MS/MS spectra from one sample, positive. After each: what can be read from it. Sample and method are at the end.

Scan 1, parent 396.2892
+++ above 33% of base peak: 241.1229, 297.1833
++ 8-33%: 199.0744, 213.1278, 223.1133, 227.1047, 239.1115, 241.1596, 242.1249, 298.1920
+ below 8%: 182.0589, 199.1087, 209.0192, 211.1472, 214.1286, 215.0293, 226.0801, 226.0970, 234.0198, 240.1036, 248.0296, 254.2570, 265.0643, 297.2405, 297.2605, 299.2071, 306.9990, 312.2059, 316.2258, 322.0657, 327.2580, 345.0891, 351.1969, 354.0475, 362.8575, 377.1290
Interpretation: Ion formula C26H38NO2+; adduct and structure open. Observed at 5.5 min.
Peaks:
  182.0589: C12H8NO+
  199.0744: C13H11O2+
  213.1278: C15H17O+
  241.1229: C16H17O2+
  241.1596: C17H21O+
  297.1833: C20H25O2+ (loss of C6H13N)
  298.1920: C20H26O2+•

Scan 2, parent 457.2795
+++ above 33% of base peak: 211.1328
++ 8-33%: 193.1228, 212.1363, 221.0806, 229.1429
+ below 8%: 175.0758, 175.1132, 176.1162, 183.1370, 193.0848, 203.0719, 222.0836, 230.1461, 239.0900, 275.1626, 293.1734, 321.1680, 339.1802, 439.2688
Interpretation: Ion formula C24H41O8+; adduct and structure open. Observed at 6.8 min.
Peaks:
  193.0848: C11H13O3+
  193.1228: C12H17O2+
  211.1328: C12H19O3+
  221.0806: C12H13O4+
  229.1429: C12H21O4+
  339.1802: C18H27O6+

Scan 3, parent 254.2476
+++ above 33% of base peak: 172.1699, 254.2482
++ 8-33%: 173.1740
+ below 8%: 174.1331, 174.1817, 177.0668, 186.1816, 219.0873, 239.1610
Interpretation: Ion formula C16H32NO+; adduct and structure open. Observed at 7.0 min.
Chance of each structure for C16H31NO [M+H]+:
  0.20 N-cyclohexyldecanamide, CCCCCCCCCC(=O)NC1CCCCC1
  0.80 other
Peaks:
  172.1699: C10H22NO+ (loss of C6H10)
  254.2482: C16H32NO+ precursor

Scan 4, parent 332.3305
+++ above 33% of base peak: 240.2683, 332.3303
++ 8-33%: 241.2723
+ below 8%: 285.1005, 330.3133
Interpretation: Ion formula C23H42N+; adduct and structure open. Observed at 7.2 min.
Peaks:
  240.2683: C16H34N+ (loss of C7H8)
  332.3303: C23H42N+ precursor

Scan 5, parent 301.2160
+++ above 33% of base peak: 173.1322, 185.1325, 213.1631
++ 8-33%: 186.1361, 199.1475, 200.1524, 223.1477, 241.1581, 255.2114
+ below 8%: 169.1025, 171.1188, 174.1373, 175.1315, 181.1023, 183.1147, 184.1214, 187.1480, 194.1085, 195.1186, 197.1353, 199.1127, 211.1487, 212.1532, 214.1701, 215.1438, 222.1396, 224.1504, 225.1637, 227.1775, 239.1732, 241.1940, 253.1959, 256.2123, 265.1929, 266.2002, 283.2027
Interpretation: Ion formula C20H29O2+; adduct and structure open. Observed at 7.2 min.
Peaks:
  173.1322: C13H17+
  185.1325: C14H17+
  187.1480: C14H19+
  199.1475: C15H19+
  211.1487: C16H19+ (loss of C4H10O2)
  213.1631: C16H21+ (loss of C4H8O2)
  223.1477: C17H19+ (loss of C3H10O2)
  225.1637: C17H21+ (loss of C3H8O2)
  241.1581: C17H21O+ (loss of C3H8O)
  241.1940: C18H25+ (loss of C2H4O2)
  255.2114: C19H27+ (loss of CH2O2)

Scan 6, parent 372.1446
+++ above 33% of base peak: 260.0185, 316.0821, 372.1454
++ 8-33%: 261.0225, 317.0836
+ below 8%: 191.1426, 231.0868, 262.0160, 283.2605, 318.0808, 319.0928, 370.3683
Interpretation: C21H26NOS2+; most likely C21H25NOS2 as [M+H]+. No structure assigned. Observed at 8.3 min.
Chance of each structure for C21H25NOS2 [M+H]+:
  0.19 CC(C)(C)c1cc(Sc2nc3ccccc3s2)cc(C(C)(C)C)c1O (in silico)
  0.04 CC(C)(C)c1cc(Sc2nc3ccccc3s2)c(O)c(C(C)(C)C)c1 (in silico)
  0.77 other
Peaks:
  191.1426: C13H19O+
  260.0185: C13H10NOS2+
  316.0821: C17H18NOS2+ (loss of C4H8)
  372.1454: C21H26NOS2+ precursor

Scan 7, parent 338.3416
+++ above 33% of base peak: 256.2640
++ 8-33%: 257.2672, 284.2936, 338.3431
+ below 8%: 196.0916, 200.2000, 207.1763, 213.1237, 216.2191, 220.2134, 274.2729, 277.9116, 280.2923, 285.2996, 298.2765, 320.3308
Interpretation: C22H44NO+; most likely C22H43NO as [M+H]+. No structure assigned. Observed at 9.4 min.
Chance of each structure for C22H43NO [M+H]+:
  0.21 N-cyclohexylhexadecanamide, CCCCCCCCCCCCCCCC(=O)NC1CCCCC1
  0.79 other
Peaks:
  256.2640: C16H34NO+ (loss of C6H10)
  284.2936: C18H38NO+ (loss of C4H6)
  338.3431: C22H44NO+ precursor

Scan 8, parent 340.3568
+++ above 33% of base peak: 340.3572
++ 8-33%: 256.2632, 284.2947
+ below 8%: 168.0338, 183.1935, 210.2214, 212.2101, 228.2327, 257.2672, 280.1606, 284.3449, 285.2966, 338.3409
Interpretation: C22H46NO+; most likely C22H45NO as [M+H]+. No structure assigned. Observed at 9.7 min.
Peaks:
  210.2214: C14H28N+
  228.2327: C14H30NO+
  256.2632: C16H34NO+ (loss of C6H12)
  284.2947: C18H38NO+ (loss of C4H8)
  340.3572: C22H46NO+ precursor

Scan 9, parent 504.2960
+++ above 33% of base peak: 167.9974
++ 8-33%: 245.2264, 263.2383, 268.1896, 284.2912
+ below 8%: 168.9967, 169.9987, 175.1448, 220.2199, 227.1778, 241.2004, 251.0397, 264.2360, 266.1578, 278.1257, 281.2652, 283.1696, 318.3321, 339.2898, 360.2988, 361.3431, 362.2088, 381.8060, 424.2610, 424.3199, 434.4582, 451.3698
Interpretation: No confident match or formula. Observed at 10.6 min.

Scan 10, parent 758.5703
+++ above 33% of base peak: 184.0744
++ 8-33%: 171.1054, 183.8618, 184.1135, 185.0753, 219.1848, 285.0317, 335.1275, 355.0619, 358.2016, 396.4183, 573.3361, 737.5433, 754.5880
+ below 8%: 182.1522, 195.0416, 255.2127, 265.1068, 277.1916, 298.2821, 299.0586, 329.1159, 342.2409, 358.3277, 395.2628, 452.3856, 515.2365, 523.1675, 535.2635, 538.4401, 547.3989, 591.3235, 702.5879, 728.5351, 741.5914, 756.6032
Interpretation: Fragments are those of a phosphatidylcholine. Mass fits PC 34:2, C42H80NO8P, as [M+H]+. Observed at 10.8 min.
Peaks:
  195.0416: C6H12O5P+
  265.1068: C14H17O5+
  277.1916: C14H30O3P+
  358.2016: C21H28NO4+
  396.4183: C26H54NO+
  452.3856: C24H55NO4P+
  538.4401: C32H61NO3P+

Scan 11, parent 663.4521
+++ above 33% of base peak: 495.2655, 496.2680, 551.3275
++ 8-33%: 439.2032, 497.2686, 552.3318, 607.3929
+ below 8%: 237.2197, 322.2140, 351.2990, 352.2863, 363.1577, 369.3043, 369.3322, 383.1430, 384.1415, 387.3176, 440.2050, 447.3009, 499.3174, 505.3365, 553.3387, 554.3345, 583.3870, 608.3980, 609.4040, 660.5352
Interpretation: Level 2: Tris(2,4-di-tert-butylphenyl)phosphate | C42H63O4P | [M+H]+ | CC(C)(C)c1ccc(OP(=O)(Oc2ccc(C(C)(C)C)cc2C(C)(C)C)Oc2ccc(C(C)(C)C)cc2C(C)(C)C)c(C(C)(C)C)c1. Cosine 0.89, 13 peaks. Observed at 11.3 min.
Peaks:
  439.2032: C26H32O4P+
  495.2655: C30H40O4P+
  551.3275: C34H48O4P+
  607.3929: C38H56O4P+ (loss of C4H8)

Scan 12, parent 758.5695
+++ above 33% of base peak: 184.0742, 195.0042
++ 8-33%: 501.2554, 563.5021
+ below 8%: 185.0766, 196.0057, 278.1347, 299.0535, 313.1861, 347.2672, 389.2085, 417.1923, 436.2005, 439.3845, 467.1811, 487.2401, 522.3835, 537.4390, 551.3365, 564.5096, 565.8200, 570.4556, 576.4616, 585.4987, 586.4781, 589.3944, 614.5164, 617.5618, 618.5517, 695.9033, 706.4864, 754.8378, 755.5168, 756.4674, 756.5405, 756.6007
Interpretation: PC 34:2, C42H80NO8P, [M+H]+; phosphatidylcholine by its class-specific fragments. Observed at 12.1 min.
Peaks:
  195.0042: C5H8O6P+
  563.5021: C36H67O4+
  576.4616: C35H62NO5+
  585.4987: C35H70O4P+
  614.5164: C39H68NO4+
  617.5618: C37H78O4P+

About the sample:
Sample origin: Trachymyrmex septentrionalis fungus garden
Acquired on: maXis
Sample metadata: material: fungus garden; extract: dichloromethane/methanol; method: C18 reversed phase, ESI, maXis Q-TOF
Title: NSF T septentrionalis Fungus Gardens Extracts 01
